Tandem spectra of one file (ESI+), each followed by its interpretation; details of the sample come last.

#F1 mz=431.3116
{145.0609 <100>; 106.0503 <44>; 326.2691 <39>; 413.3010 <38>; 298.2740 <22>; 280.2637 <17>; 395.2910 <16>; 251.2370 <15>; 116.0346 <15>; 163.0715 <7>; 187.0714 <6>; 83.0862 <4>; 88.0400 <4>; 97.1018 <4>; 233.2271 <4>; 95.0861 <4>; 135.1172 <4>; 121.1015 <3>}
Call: Likely formula C22H42N2O6 ([M+H]+, ion C22H43N2O6+). Class: Carboxylic acids and derivatives. tR 373 s.
Peak formulas, by exact mass: m/z 83.0862 C6H11+; m/z 88.0400 C3H6NO2+; m/z 97.1018 C7H13+; m/z 106.0503 C3H8NO3+; m/z 116.0346 C4H6NO3+; m/z 145.0609 C5H9N2O3+; m/z 163.0715 C5H11N2O4+; m/z 187.0714 C7H11N2O4+; m/z 251.2370 C17H31O+; m/z 280.2637 C18H34NO+; m/z 298.2740 C18H36NO2+; m/z 326.2691 C19H36NO3+; m/z 395.2910 C22H39N2O4+; m/z 413.3010 C22H41N2O5+
Structure candidates for C22H42N2O6 [M+H]+, most likely first: N-3-hydroxy-13-methyl-hexadecanoyl glycyl-serine, CC(C)CCCCCCCCCCCC(O)CC(=O)NCC(=O)NC(CO)C(=O)O 30%; CCCCCCCCCCCCCCC(O)CC(=O)NCC(=O)NC(CO)C(=O)O (in silico) 3%; CCCC(C)CCCCCCCCCC(O)CC(=O)NCC(=O)NC(CO)C(=O)O 3%; not listed 64%

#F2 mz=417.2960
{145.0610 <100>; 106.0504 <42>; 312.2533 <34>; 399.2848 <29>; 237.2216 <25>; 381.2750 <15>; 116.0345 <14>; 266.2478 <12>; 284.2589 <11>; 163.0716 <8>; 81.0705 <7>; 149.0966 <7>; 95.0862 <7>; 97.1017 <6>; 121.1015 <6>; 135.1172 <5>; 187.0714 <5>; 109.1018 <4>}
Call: Likely formula C21H40N2O6 ([M+H]+, ion C21H41N2O6+). Class: Carboxylic acids and derivatives. tR 361 s.
Peak formulas, by exact mass: m/z 81.0705 C6H9+; m/z 95.0862 C7H11+; m/z 97.1017 C7H13+; m/z 106.0504 C3H8NO3+; m/z 109.1018 C8H13+; m/z 116.0345 C4H6NO3+; m/z 135.1172 C10H15+; m/z 145.0610 C5H9N2O3+; m/z 149.0966 C10H13O+; m/z 163.0716 C5H11N2O4+; m/z 187.0714 C7H11N2O4+; m/z 237.2216 C16H29O+; m/z 266.2478 C17H32NO+; m/z 284.2589 C17H34NO2+; m/z 312.2533 C18H34NO3+; m/z 381.2750 C21H37N2O4+
Structure candidates for C21H40N2O6 [M+H]+, most likely first: CCCCCCCCCCCCCC(O)CC(=O)NCC(=O)NC(CO)C(=O)O (in silico) 15%; CC(C)CCCCCCCCCCC(O)CC(=O)NCC(=O)NC(CO)C(=O)O (in silico) 6%; not listed 79%

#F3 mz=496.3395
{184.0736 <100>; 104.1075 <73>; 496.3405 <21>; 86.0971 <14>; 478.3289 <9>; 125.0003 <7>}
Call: Level 3: LPC 16:0 | C24H50NO7P | [M+H]+. Branching and the place of the chain on the backbone are not determined. tR 367 s.
Peak formulas, by exact mass: m/z 86.0971 C5H12N+; m/z 104.1075 C5H14NO+; m/z 125.0003 C2H6O4P+; m/z 184.0736 C5H15NO4P+; m/z 478.3289 C24H49NO6P+; m/z 496.3405 precursor

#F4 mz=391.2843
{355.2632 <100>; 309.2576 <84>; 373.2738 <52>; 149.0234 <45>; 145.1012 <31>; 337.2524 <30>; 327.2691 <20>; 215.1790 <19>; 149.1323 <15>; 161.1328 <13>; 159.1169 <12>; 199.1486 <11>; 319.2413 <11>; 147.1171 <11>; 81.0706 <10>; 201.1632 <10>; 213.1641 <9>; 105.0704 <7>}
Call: Putatively 12-Ketolithocholic acid (C24H38O4, [M+H]+): C12CCC3CC(O)CCC3(C)C1CC(=O)C1(C)C(C(C)CCC(=O)O)CCC21. tR 335 s.
Peak formulas, by exact mass: m/z 81.0706 C6H9+; m/z 105.0704 C8H9+; m/z 145.1012 C11H13+; m/z 147.1171 C11H15+; m/z 149.0234 C8H5O3+; m/z 149.1323 C11H17+; m/z 159.1169 C12H15+; m/z 161.1328 C12H17+; m/z 199.1486 C15H19+; m/z 213.1641 C16H21+; m/z 215.1790 C16H23+; m/z 309.2576 C23H33+; m/z 327.2691 C23H35O+; m/z 337.2524 C24H33O+; m/z 355.2632 C24H35O2+; m/z 373.2738 C24H37O3+

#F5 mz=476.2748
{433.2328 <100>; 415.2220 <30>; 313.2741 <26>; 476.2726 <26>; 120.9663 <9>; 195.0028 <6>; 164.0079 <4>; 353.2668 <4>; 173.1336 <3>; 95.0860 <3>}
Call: [M+Na]+ of LPE 16:0, C21H44NO7P; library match, given at the level the spectrum supports. The spectrum gives chain length, not branching or attachment site. Compound class: lysophosphatidylethanolamine. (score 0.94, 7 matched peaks). tR 362 s.
Peak formulas, by exact mass: m/z 164.0079 C2H8NNaO4P+; m/z 195.0028 C3H9NaO6P+; m/z 313.2741 C19H37O3+; m/z 353.2668 C19H38NaO4+; m/z 415.2220 C19H37NaO6P+; m/z 433.2328 C19H39NaO7P+; m/z 476.2726 precursor

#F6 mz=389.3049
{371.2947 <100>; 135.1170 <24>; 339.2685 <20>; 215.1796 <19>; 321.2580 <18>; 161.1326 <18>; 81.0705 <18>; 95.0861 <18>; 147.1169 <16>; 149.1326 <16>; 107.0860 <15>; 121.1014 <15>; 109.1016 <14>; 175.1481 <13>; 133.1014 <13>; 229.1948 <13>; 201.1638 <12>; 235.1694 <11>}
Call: Ion formula C25H41O3+; adduct and structure open. Class: Steroids and steroid derivatives. tR 390 s.
Peak formulas, by exact mass: m/z 81.0705 C6H9+; m/z 95.0861 C7H11+; m/z 107.0860 C8H11+; m/z 109.1016 C8H13+; m/z 133.1014 C10H13+; m/z 135.1170 C10H15+; m/z 147.1169 C11H15+; m/z 149.1326 C11H17+; m/z 161.1326 C12H17+; m/z 175.1481 C13H19+; m/z 201.1638 C15H21+; m/z 215.1796 C16H23+; m/z 229.1948 C17H25+; m/z 235.1694 C15H23O2+; m/z 321.2580 C24H33+; m/z 339.2685 C24H35O+; m/z 371.2947 C25H39O2+
Structure candidates for C25H42O4 [M+H-H2O]+, most likely first: Methyl Deoxycholate, COC(=O)CCC(C)C1CCC2C3CCC4CC(O)CCC4(C)C3CC(O)C12C 23%; COC1CCC2(C)C(CCC3C2CC(O)C2(C)C(C(C)CCC(=O)O)CCC32)C1 3%; not listed 74%

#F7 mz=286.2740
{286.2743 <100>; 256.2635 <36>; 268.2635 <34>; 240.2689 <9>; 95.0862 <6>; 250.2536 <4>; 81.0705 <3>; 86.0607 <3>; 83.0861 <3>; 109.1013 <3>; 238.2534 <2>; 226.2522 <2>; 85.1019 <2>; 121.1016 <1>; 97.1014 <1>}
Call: Ion formula C17H36NO2+; adduct and structure open. tR 321 s.
Peak formulas, by exact mass: m/z 81.0705 C6H9+; m/z 83.0861 C6H11+; m/z 85.1019 C6H13+; m/z 86.0607 C4H8NO+; m/z 95.0862 C7H11+; m/z 109.1013 C8H13+; m/z 238.2534 C16H32N+; m/z 240.2689 C16H34N+; m/z 250.2536 C17H32N+; m/z 256.2635 C16H34NO+; m/z 268.2635 C17H34NO+; m/z 286.2743 precursor

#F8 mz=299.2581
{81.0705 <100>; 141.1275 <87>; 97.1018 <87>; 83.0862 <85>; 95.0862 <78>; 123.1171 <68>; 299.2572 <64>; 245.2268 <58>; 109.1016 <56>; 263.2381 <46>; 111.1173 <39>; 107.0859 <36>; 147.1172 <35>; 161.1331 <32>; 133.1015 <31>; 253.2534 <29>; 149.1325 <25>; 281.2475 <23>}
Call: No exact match. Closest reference: FA 18:2 ([M+H]+ 281.2475), shifted by +18.0106 (+H2O). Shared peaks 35, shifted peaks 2. Ion formula C18H35O3+. Probably water added: a hydrated form, or a less dehydrated ion of the same compound; the site is not known. Treat the relationship as a lead only. tR 417 s.
Peak formulas, by exact mass: m/z 81.0705 C6H9+; m/z 83.0862 C6H11+; m/z 95.0862 C7H11+; m/z 97.1018 C7H13+; m/z 107.0859 C8H11+; m/z 109.1016 C8H13+; m/z 111.1173 C8H15+; m/z 123.1171 C9H15+; m/z 133.1015 C10H13+; m/z 141.1275 C9H17O+; m/z 147.1172 C11H15+; m/z 149.1325 C11H17+; m/z 161.1331 C12H17+; m/z 245.2268 C18H29+; m/z 263.2381 C18H31O+; m/z 281.2475 C18H33O2+; m/z 299.2572 precursor

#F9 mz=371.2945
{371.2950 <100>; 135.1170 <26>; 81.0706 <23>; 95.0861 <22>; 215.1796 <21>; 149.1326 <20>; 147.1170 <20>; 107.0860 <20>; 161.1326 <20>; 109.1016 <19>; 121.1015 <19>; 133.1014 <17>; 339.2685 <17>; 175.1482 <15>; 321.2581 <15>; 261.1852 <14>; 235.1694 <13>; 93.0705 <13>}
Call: Ion formula C25H39O2+; adduct and structure open. Class: Steroids and steroid derivatives. tR 389 s.
Peak formulas, by exact mass: m/z 81.0706 C6H9+; m/z 93.0705 C7H9+; m/z 95.0861 C7H11+; m/z 107.0860 C8H11+; m/z 109.1016 C8H13+; m/z 133.1014 C10H13+; m/z 135.1170 C10H15+; m/z 147.1170 C11H15+; m/z 149.1326 C11H17+; m/z 161.1326 C12H17+; m/z 175.1482 C13H19+; m/z 215.1796 C16H23+; m/z 235.1694 C15H23O2+; m/z 261.1852 C17H25O2+; m/z 321.2581 C24H33+; m/z 339.2685 C24H35O+; m/z 371.2950 precursor

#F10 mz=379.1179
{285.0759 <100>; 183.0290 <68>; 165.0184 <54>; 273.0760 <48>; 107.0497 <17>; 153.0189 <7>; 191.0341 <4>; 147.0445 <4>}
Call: Ion formula C22H19O6+; adduct and structure open. Class: Diarylheptanoids. tR 326 s.
Peak formulas, by exact mass: m/z 107.0497 C7H7O+; m/z 153.0189 C7H5O4+; m/z 165.0184 C8H5O4+; m/z 183.0290 C8H7O5+; m/z 191.0341 C10H7O4+; m/z 273.0760 C15H13O5+; m/z 285.0759 C16H13O5+

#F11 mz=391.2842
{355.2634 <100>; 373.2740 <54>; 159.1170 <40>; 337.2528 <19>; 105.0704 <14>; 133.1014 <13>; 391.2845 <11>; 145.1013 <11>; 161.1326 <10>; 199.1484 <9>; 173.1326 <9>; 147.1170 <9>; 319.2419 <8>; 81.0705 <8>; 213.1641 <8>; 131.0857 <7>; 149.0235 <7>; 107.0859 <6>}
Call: Likely formula C24H38O4 ([M+H]+, ion C24H39O4+). Class: Steroids and steroid derivatives. tR 323 s.
Peak formulas, by exact mass: m/z 81.0705 C6H9+; m/z 105.0704 C8H9+; m/z 107.0859 C8H11+; m/z 131.0857 C10H11+; m/z 133.1014 C10H13+; m/z 145.1013 C11H13+; m/z 147.1170 C11H15+; m/z 149.0235 C8H5O3+; m/z 159.1170 C12H15+; m/z 161.1326 C12H17+; m/z 173.1326 C13H17+; m/z 199.1484 C15H19+; m/z 213.1641 C16H21+; m/z 319.2419 C24H31+; m/z 337.2528 C24H33O+; m/z 355.2634 C24H35O2+; m/z 373.2740 C24H37O3+; m/z 391.2845 precursor
Structure candidates for C24H38O4 [M+H]+, most likely first: CC(CCC(=O)O)C1CCC2C3CC(=O)C4CC(O)CCC4(C)C3CCC12C 9%; 3beta,7beta-Dihydroxychol-5-en-24-oic Acid, CC(CCC(=O)O)C1CCC2C3C(O)C=C4CC(O)CCC4(C)C3CCC12C 5%; not listed 86%

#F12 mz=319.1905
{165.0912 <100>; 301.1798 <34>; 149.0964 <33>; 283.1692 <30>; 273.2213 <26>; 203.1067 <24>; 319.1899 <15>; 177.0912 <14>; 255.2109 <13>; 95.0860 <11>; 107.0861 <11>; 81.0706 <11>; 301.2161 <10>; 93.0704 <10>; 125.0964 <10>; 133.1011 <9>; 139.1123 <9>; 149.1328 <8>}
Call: Ion formula C19H27O4+; adduct and structure open. tR 339 s.
Peak formulas, by exact mass: m/z 81.0706 C6H9+; m/z 93.0704 C7H9+; m/z 95.0860 C7H11+; m/z 107.0861 C8H11+; m/z 125.0964 C8H13O+; m/z 133.1011 C10H13+; m/z 139.1123 C9H15O+; m/z 149.0964 C10H13O+; m/z 149.1328 C11H17+; m/z 165.0912 C10H13O2+; m/z 177.0912 C11H13O2+; m/z 203.1067 C13H15O2+; m/z 283.1692 C19H23O2+; m/z 301.1798 C19H25O3+; m/z 319.1899 precursor

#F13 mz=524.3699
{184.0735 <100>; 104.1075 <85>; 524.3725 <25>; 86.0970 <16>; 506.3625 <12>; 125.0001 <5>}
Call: LPC 18:0, C26H54NO7P, [M+H]+; lysophosphatidylcholine by its class-specific fragments. tR 393 s.
Peak formulas, by exact mass: m/z 86.0970 C5H12N+; m/z 104.1075 C5H14NO+; m/z 125.0001 C2H6O4P+; m/z 184.0735 C5H15NO4P+; m/z 506.3625 C26H53NO6P+; m/z 524.3725 precursor

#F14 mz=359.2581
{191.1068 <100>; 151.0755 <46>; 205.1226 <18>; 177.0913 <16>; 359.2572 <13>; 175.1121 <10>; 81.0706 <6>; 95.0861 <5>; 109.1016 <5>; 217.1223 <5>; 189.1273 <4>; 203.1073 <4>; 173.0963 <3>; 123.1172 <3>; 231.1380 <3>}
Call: Ion formula C23H35O3+; adduct and structure open. tR 397 s.
Peak formulas, by exact mass: m/z 81.0706 C6H9+; m/z 95.0861 C7H11+; m/z 109.1016 C8H13+; m/z 151.0755 C9H11O2+; m/z 175.1121 C12H15O+; m/z 177.0913 C11H13O2+; m/z 189.1273 C13H17O+; m/z 191.1068 C12H15O2+; m/z 205.1226 C13H17O2+; m/z 217.1223 C14H17O2+; m/z 359.2572 precursor

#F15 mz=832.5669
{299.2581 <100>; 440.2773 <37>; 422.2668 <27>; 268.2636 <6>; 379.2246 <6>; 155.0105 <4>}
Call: Not annotated. tR 345 s.

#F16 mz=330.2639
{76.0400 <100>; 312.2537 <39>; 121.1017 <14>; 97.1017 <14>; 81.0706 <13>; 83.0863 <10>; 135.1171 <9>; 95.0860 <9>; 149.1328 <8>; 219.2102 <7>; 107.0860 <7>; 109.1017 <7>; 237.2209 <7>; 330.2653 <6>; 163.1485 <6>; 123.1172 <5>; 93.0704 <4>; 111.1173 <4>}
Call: C18H35NO4, seen as [M+H]+. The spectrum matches 3-hydroxyhexadecanoyl glycine, CCCCCCCCCCCCCC(O)CC(=O)NCC(=O)O (MSI level 2). Branching and double-bond position are not determined by this spectrum. Compound class: Carboxylic acids and derivatives. tR 376 s.
Peak formulas, by exact mass: m/z 76.0400 C2H6NO2+; m/z 81.0706 C6H9+; m/z 83.0863 C6H11+; m/z 93.0704 C7H9+; m/z 95.0860 C7H11+; m/z 97.1017 C7H13+; m/z 107.0860 C8H11+; m/z 109.1017 C8H13+; m/z 111.1173 C8H15+; m/z 123.1172 C9H15+; m/z 135.1171 C10H15+; m/z 149.1328 C11H17+; m/z 163.1485 C12H19+; m/z 219.2102 C16H27+; m/z 237.2209 C16H29O+; m/z 312.2537 C18H34NO3+; m/z 330.2653 precursor

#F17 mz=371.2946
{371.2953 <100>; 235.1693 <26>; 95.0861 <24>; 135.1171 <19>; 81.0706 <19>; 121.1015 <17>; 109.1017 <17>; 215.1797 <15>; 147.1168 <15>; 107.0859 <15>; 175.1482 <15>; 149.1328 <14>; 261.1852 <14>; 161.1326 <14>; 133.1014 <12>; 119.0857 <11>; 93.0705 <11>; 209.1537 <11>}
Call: Ion formula C25H39O2+; adduct and structure open. Class: Steroids and steroid derivatives. tR 363 s.
Peak formulas, by exact mass: m/z 81.0706 C6H9+; m/z 93.0705 C7H9+; m/z 95.0861 C7H11+; m/z 107.0859 C8H11+; m/z 109.1017 C8H13+; m/z 119.0857 C9H11+; m/z 133.1014 C10H13+; m/z 135.1171 C10H15+; m/z 147.1168 C11H15+; m/z 149.1328 C11H17+; m/z 161.1326 C12H17+; m/z 175.1482 C13H19+; m/z 209.1537 C13H21O2+; m/z 215.1797 C16H23+; m/z 235.1693 C15H23O2+; m/z 261.1852 C17H25O2+; m/z 371.2953 precursor

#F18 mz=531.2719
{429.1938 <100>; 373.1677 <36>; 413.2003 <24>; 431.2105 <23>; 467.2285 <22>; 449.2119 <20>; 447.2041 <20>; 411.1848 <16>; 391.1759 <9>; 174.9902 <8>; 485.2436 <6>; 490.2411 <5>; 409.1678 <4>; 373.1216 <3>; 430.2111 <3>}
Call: No confident match or formula. tR 349 s.

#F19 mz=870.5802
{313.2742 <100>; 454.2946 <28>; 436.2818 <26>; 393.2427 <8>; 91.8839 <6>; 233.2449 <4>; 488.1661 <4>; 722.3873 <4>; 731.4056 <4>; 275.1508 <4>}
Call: No confident match or formula. tR 359 s.

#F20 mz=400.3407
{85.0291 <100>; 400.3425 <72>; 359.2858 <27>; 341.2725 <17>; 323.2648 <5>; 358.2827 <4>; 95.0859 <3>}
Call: Unknown. tR 345 s.

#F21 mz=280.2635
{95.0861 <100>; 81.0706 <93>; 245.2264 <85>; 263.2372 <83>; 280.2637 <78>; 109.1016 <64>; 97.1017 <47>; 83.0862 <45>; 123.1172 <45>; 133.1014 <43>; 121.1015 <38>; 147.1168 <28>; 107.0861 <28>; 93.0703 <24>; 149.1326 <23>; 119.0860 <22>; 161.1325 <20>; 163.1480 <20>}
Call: Ion formula C18H34NO+; adduct and structure open. tR 362 s.
Peak formulas, by exact mass: m/z 81.0706 C6H9+; m/z 83.0862 C6H11+; m/z 93.0703 C7H9+; m/z 95.0861 C7H11+; m/z 97.1017 C7H13+; m/z 107.0861 C8H11+; m/z 109.1016 C8H13+; m/z 119.0860 C9H11+; m/z 123.1172 C9H15+; m/z 133.1014 C10H13+; m/z 147.1168 C11H15+; m/z 149.1326 C11H17+; m/z 163.1480 C12H19+; m/z 245.2264 C18H29+; m/z 263.2372 C18H31O+; m/z 280.2637 precursor

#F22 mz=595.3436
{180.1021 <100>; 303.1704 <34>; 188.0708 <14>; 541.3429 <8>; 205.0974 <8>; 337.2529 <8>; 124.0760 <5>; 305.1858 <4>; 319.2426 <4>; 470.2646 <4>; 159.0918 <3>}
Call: Unassigned. tR 322 s.

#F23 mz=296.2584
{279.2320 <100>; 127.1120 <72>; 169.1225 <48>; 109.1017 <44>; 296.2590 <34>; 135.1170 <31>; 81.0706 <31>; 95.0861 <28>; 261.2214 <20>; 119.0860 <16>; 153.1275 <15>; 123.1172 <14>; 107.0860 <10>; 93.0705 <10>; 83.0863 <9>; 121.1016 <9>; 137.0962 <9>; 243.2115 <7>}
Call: Ion formula C18H34NO2+; adduct and structure open. tR 365 s.
Peak formulas, by exact mass: m/z 81.0706 C6H9+; m/z 83.0863 C6H11+; m/z 93.0705 C7H9+; m/z 95.0861 C7H11+; m/z 107.0860 C8H11+; m/z 109.1017 C8H13+; m/z 119.0860 C9H11+; m/z 123.1172 C9H15+; m/z 127.1120 C8H15O+; m/z 135.1170 C10H15+; m/z 137.0962 C9H13O+; m/z 153.1275 C10H17O+; m/z 169.1225 C10H17O2+; m/z 243.2115 C18H27+; m/z 261.2214 C18H29O+; m/z 279.2320 C18H31O2+; m/z 296.2590 precursor

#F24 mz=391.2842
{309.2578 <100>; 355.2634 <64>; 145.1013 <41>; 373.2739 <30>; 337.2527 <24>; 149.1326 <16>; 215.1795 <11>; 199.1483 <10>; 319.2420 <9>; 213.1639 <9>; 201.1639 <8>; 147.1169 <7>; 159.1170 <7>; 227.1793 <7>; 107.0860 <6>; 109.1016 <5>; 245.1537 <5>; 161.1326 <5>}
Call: C24H38O4, seen as [M+H]+. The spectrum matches 12-Ketolithocholic acid, CC(CCC(=O)O)C1CCC2C3CCC4CC(O)CCC4(C)C3CC(=O)C12C (MSI level 2). (Lipids and lipid-like molecules > Steroids and steroid derivatives). tR 329 s.
Peak formulas, by exact mass: m/z 107.0860 C8H11+; m/z 109.1016 C8H13+; m/z 145.1013 C11H13+; m/z 147.1169 C11H15+; m/z 149.1326 C11H17+; m/z 159.1170 C12H15+; m/z 161.1326 C12H17+; m/z 199.1483 C15H19+; m/z 201.1639 C15H21+; m/z 213.1639 C16H21+; m/z 215.1795 C16H23+; m/z 227.1793 C17H23+; m/z 245.1537 C16H21O2+; m/z 309.2578 C23H33+; m/z 319.2420 C24H31+; m/z 337.2527 C24H33O+; m/z 355.2634 C24H35O2+; m/z 373.2739 C24H37O3+

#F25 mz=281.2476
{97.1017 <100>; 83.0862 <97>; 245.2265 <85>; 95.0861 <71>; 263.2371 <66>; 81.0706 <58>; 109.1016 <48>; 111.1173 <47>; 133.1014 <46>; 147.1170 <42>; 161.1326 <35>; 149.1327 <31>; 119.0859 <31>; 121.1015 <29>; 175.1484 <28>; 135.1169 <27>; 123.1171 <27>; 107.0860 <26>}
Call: Ion formula C18H33O2+; adduct and structure open. Class: Fatty Acyls. tR 383 s.
Peak formulas, by exact mass: m/z 81.0706 C6H9+; m/z 83.0862 C6H11+; m/z 95.0861 C7H11+; m/z 97.1017 C7H13+; m/z 107.0860 C8H11+; m/z 109.1016 C8H13+; m/z 111.1173 C8H15+; m/z 119.0859 C9H11+; m/z 123.1171 C9H15+; m/z 133.1014 C10H13+; m/z 135.1169 C10H15+; m/z 147.1170 C11H15+; m/z 149.1327 C11H17+; m/z 245.2265 C18H29+; m/z 263.2371 C18H31O+

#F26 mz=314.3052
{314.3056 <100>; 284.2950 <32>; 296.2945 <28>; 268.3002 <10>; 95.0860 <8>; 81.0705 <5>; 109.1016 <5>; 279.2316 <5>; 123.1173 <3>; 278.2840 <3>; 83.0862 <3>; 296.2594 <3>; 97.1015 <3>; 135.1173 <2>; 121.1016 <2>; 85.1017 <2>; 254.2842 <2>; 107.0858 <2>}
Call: Ion formula C19H40NO2+; adduct and structure open. tR 338 s.
Peak formulas, by exact mass: m/z 81.0705 C6H9+; m/z 83.0862 C6H11+; m/z 85.1017 C6H13+; m/z 95.0860 C7H11+; m/z 97.1015 C7H13+; m/z 107.0858 C8H11+; m/z 109.1016 C8H13+; m/z 123.1173 C9H15+; m/z 135.1173 C10H15+; m/z 254.2842 C17H36N+; m/z 268.3002 C18H38N+; m/z 278.2840 C19H36N+; m/z 284.2950 C18H38NO+; m/z 296.2945 C19H38NO+; m/z 314.3056 precursor

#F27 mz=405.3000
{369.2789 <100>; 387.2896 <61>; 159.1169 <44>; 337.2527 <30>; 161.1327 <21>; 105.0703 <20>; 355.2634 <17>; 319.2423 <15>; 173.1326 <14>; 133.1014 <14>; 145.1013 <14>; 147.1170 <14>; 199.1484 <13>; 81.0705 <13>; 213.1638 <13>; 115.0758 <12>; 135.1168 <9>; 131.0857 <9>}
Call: Level 2: C25H40O4 | [M+H]+ | CC12CCC3C(CC(=O)C4CC(O)CCC43C)C1CCC2C(C)CCC(=O)OC A positional isomer or stereoisomer could give the same spectrum. Compound class: Lipids and lipid-like molecules / Steroids and steroid derivatives. tR 335 s.
Peak formulas, by exact mass: m/z 81.0705 C6H9+; m/z 105.0703 C8H9+; m/z 115.0758 C6H11O2+ (*C(C)CCC(=O)OC); m/z 131.0857 C10H11+; m/z 133.1014 C10H13+; m/z 135.1168 C10H15+; m/z 145.1013 C11H13+; m/z 147.1170 C11H15+; m/z 159.1169 C12H15+; m/z 161.1327 C12H17+; m/z 173.1326 C13H17+; m/z 199.1484 C15H19+; m/z 213.1638 C16H21+; m/z 319.2423 C24H31+; m/z 337.2527 C24H33O+; m/z 355.2634 C24H35O2+; m/z 369.2789 C25H37O2+; m/z 387.2896 C25H39O3+

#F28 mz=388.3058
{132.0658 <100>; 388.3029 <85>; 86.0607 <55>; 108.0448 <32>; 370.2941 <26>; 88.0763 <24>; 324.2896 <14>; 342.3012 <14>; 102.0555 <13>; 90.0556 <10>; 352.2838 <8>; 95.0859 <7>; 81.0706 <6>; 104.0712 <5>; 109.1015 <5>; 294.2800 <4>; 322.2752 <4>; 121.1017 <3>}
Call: No annotation. tR 326 s.

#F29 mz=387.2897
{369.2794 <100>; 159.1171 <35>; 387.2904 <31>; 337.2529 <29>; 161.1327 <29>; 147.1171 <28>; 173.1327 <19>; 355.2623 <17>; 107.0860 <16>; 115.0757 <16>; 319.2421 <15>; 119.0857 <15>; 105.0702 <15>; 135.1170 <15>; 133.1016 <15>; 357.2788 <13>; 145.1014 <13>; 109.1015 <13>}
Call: Ion formula C25H39O3+; adduct and structure open. Class: Steroids and steroid derivatives. tR 334 s.
Peak formulas, by exact mass: m/z 105.0702 C8H9+; m/z 107.0860 C8H11+; m/z 109.1015 C8H13+; m/z 115.0757 C6H11O2+; m/z 119.0857 C9H11+; m/z 133.1016 C10H13+; m/z 135.1170 C10H15+; m/z 145.1014 C11H13+; m/z 147.1171 C11H15+; m/z 159.1171 C12H15+; m/z 161.1327 C12H17+; m/z 173.1327 C13H17+; m/z 319.2421 C24H31+; m/z 337.2529 C24H33O+; m/z 357.2788 C24H37O2+; m/z 369.2794 C25H37O2+; m/z 387.2904 precursor

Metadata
Species: Mus musculus
Mass spectrometer: Q Exactive
This injection: health: healthy; treatment: normal diet (control); time: day 4; extract: methanol-water (4:1); method: C18 reverse phase, ESI positive, Q Exactive, microflow; material: feces
Dataset: 09182020 Mouse diet study microflow
Accession: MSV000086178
